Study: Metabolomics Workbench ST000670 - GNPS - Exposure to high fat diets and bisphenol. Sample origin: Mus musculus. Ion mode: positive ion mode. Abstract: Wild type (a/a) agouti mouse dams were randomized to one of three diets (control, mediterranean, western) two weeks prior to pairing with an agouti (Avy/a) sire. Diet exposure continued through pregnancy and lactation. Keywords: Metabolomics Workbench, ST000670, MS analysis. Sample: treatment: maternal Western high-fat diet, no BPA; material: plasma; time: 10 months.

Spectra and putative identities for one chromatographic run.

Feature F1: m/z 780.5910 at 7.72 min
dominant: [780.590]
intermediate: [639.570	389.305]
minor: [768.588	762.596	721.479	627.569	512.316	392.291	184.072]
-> Main product ions: 639.570 C43H75O3+, 392.291 C20H43NO4P+, 389.305 C25H41O3+. Ion formula C45H83NO7P+; adduct and structure open. Likely class: Glycerophospholipids. Estimated probability 1.00.

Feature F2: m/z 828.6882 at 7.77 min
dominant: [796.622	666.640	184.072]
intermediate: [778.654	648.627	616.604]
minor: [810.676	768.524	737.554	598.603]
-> Peaks explained: 666.640 C42H84NO4+, 648.627 C42H82NO3+, 184.072 C5H15NO4P+. [M+H]+ of PC O-40:2, C48H94NO7P (rule-based lipid annotation). Sum composition; the individual chains are not resolved.

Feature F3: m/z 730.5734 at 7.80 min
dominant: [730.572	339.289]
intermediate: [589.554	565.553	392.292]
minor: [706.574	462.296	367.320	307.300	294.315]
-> Main product ions: 589.554 C39H73O3+, 565.553 C37H73O3+, 339.289 C21H39O3+. Ion formula C41H81NO7P+; adduct and structure open. Likely class: Glycerophospholipids. Estimated probability 1.00.

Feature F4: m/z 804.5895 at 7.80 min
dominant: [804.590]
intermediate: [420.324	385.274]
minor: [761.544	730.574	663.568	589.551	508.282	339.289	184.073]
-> Peaks explained: 385.274 C25H37O3+, 339.289 C21H39O3+. Ion formula C47H83NO7P+; adduct and structure open. Likely class: Glycerophospholipids. Estimated probability 0.95.

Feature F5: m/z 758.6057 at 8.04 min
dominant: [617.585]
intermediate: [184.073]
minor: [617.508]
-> Fragment formulas: 617.585 C41H77O3+, 184.073 C5H15NO4P+. Ion formula C43H85NO7P+; adduct and structure open. Likely class: Glycerophospholipids. Estimated probability 0.98.

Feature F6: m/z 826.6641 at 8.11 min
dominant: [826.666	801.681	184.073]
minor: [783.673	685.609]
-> [M+H]+ of PC O-40:3, C48H92NO7P (rule-based lipid annotation).

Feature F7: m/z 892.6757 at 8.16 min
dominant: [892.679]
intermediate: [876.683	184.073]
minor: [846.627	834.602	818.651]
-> Fragment formulas: 834.602 C48H85NO8P+, 184.073 C5H15NO4P+. Level 3: PC 44:5 | C52H94NO8P | [M+H]+.

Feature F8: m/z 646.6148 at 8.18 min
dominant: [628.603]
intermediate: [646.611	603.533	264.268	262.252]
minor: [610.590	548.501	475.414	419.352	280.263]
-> Ion formula C42H80NO3+; adduct and structure open. Likely class: Sphingolipids. Estimated probability 0.99.

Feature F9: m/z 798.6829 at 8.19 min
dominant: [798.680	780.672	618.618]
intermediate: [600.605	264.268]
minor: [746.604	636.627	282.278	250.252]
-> Fragment formulas: 780.672 C47H90NO7+, 618.618 C41H80NO2+, 264.268 C18H34N+. Ion formula C47H92NO8+; adduct and structure open. Likely class: Sphingolipids. Estimated probability 1.00.

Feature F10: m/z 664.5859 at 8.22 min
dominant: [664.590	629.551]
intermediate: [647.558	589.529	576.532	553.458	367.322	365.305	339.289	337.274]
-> Fragments: 629.551 C41H73O4+, 367.322 C23H43O3+. Ion formula C41H78NO5+; adduct and structure open. Likely class: Glycerolipids. Estimated probability 1.00.

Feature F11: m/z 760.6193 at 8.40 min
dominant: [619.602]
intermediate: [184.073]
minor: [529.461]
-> Main product ions: 619.602 C41H79O3+, 184.073 C5H15NO4P+. Ion formula C43H87NO7P+; adduct and structure open. Likely class: Glycerophospholipids. Estimated probability 0.96.

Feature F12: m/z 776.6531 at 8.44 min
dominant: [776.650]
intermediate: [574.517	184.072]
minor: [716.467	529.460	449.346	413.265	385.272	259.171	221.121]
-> Lipid: PC O-36:0 (C44H90NO7P, [M+H]+).

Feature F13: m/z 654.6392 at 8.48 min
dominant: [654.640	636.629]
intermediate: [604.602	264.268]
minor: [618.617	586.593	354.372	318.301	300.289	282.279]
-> Main product ions: 636.629 C41H82NO3+, 604.602 C40H78NO2+, 282.279 C18H36NO+, 264.268 C18H34N+. Ion formula C41H84NO4+; adduct and structure open. Likely class: Sphingolipids. Estimated probability 1.00.

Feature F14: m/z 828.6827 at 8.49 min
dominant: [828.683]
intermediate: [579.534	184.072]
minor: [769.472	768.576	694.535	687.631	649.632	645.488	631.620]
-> Peaks explained: 649.632 C46H81O+, 631.620 C46H79+, 579.534 C37H71O4+, 184.072 C5H15NO4P+. Level 3: PC O-40:2 | C48H94NO7P | [M+H]+.

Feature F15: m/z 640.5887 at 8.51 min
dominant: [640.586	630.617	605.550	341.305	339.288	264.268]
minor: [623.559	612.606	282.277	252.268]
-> Main product ions: 605.550 C39H73O4+, 341.305 C21H41O3+, 339.288 C21H39O3+, 264.268 C18H34N+. Ion formula C39H78NO5+; adduct and structure open. Likely class: Glycerolipids. Estimated probability 1.00.

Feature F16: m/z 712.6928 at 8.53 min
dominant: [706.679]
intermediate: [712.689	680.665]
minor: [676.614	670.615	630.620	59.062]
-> Unknown.

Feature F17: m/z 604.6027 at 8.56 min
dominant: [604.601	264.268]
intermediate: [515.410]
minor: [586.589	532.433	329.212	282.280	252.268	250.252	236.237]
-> Peaks explained: 586.589 C40H76NO+, 282.280 C18H36NO+, 264.268 C18H34N+, 252.268 C17H34N+, 250.252 C17H32N+, 236.237 C16H30N+. Ion formula C40H78NO2+; adduct and structure open. Likely class: Sphingolipids. Estimated probability 1.00.

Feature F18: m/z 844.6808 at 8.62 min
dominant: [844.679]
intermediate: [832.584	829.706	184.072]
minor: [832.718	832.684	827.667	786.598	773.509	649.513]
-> Fragment formulas: 786.598 C44H85NO8P+, 649.513 C36H74O7P+, 184.072 C5H15NO4P+. PC 40:1, C48H94NO8P, [M+H]+; phosphatidylcholine by its class-specific fragments.

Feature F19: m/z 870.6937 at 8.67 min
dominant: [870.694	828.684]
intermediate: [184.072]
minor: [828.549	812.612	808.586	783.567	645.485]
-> Fragments: 828.684 C48H95NO7P+, 184.072 C5H15NO4P+. Ion C50H97NO8P+, likely [M+H]+ of C50H96NO8P; structure open. Likely class: Glycerophospholipids. Estimated probability 0.92.

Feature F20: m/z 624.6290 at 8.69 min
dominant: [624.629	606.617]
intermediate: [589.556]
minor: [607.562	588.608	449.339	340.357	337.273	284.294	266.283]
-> Assigned ions: 606.617 C40H80NO2+, 588.608 C40H78NO+, 340.357 C22H46NO+, 284.294 C18H38NO+, 266.283 C18H36N+. [M+H]+ of C40H81NO3. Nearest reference: Cer 40:0;O2; the fit is partial. Compound class: ceramide.

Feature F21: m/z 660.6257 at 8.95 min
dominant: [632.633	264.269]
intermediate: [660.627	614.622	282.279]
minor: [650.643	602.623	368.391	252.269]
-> Fragment formulas: 632.633 C42H82NO2+, 614.622 C42H80NO+, 282.279 C18H36NO+, 264.269 C18H34N+. Level 3: Cer 18:1;O2/25:2 | C43H81NO3 | [M+H]+. Double-bond positions are not determined.

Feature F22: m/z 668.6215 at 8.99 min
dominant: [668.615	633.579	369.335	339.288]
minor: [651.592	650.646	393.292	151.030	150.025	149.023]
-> Fragments: 633.579 C41H77O4+, 369.335 C23H45O3+, 339.288 C21H39O3+. [M+NH4]+ of DG 18:1_20:0, C41H78O5 (rule-based lipid annotation).

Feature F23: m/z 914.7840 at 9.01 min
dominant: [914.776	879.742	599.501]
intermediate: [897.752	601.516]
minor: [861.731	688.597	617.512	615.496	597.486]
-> Fragment formulas: 897.752 C57H101O7+, 879.742 C57H99O6+, 599.501 C39H67O4+. Ion C57H104NO7+, likely [M+NH4]+ of C57H100O7; structure open. Likely class: Glycerolipids. Estimated probability 0.95.

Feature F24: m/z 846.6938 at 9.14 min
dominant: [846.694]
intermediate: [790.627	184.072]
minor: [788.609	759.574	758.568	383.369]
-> Assigned ions: 790.627 C44H89NO8P+, 184.072 C5H15NO4P+. Lipid: PC 40:0 (C48H96NO8P, [M+H]+). Only the total of carbons and double bonds is known.

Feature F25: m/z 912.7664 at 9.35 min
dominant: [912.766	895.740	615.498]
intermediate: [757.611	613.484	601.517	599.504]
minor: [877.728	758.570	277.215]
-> Ion formula C57H102NO7+; adduct and structure open. Likely class: Glycerolipids. Estimated probability 1.00.

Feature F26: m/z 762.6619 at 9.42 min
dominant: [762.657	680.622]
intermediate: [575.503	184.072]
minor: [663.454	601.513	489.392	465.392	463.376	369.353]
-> Fragments: 680.622 C42H82NO5+, 575.503 C37H67O4+. Ion formula C47H88NO6+; adduct and structure open. Likely class: Glycerolipids. Estimated probability 0.96.

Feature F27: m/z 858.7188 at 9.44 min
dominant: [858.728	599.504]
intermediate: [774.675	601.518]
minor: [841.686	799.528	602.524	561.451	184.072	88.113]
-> Unknown.

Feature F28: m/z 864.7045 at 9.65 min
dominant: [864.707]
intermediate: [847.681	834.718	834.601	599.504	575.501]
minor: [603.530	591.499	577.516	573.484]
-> Peaks explained: 847.681 C55H91O6+, 599.504 C39H67O4+, 575.501 C37H67O4+. Lipid: TG 52:8 (C55H90O6, [M+NH4]+). Sum composition; the individual chains are not resolved.

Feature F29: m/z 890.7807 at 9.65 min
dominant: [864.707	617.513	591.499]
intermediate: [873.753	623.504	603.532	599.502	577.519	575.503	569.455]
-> Fragments: 617.513 C39H69O5+, 591.499 C37H67O5+. Ion C55H104NO7+, likely [M+NH4]+ of C55H100O7; structure open. Likely class: Glycerolipids. Estimated probability 0.98.

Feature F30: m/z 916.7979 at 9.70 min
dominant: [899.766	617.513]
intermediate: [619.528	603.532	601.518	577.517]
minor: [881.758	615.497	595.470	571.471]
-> Peaks explained: 899.766 C57H103O7+, 617.513 C39H69O5+, 603.532 C39H71O4+, 601.518 C39H69O4+. Ion C57H106NO7+, likely [M+NH4]+ of C57H102O7; structure open. Likely class: Glycerolipids. Estimated probability 0.97.

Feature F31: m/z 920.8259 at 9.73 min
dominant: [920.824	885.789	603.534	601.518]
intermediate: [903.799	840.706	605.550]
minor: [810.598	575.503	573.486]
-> Fragment formulas: 885.789 C57H105O6+, 603.534 C39H71O4+. Best ion formula, uncertain: C57H110NO7+.

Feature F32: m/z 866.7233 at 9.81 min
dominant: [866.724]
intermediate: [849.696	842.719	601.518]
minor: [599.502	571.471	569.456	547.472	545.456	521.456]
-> Fragment formulas: 849.696 C55H93O6+, 601.518 C39H69O4+, 599.502 C39H67O4+, 545.456 C35H61O4+. Ion formula C55H96NO6+; adduct and structure open. Likely class: Glycerolipids. Estimated probability 0.99.

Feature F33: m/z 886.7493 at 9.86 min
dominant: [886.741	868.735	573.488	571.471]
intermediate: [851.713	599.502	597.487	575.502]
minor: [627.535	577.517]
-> Peaks explained: 868.735 C55H98NO6+, 851.713 C55H95O6+, 599.502 C39H67O4+, 597.487 C39H65O4+, 573.488 C37H65O4+, 571.471 C37H63O4+. Ion formula C55H100NO7+; adduct and structure open. Likely class: Glycerolipids. Estimated probability 0.99.

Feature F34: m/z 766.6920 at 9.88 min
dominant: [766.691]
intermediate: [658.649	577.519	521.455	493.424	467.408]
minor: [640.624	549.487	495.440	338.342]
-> Main product ions: 577.519 C37H69O4+, 493.424 C31H57O4+. Ion formula C47H92NO6+; adduct and structure open. Likely class: Glycerolipids. Estimated probability 1.00.

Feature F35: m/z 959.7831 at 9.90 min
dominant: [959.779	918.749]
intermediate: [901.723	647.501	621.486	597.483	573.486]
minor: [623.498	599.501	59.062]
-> Ion formula C61H103N2O6+; adduct and structure open. Another ion of the same compound would help confirm this. Estimated probability 0.94.

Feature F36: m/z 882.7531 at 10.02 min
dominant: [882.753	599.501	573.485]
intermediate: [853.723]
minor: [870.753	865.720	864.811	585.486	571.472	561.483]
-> triacylglycerol; TG 53:6; C56H96O6; [M+NH4]+.

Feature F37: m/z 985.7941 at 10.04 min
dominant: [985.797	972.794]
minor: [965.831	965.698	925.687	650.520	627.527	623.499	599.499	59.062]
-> Ion formula C63H105N2O6+; adduct and structure open. Another ion of the same compound would help confirm this. Estimated probability 0.95.

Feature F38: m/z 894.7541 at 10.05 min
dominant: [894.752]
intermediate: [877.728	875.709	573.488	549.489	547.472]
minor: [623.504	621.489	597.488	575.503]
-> Peaks explained: 877.728 C57H97O6+, 623.504 C41H67O4+, 575.503 C37H67O4+, 573.488 C37H65O4+, 549.489 C35H65O4+, 547.472 C35H63O4+. [M+NH4]+ of TG 54:7, C57H96O6 (rule-based lipid annotation).
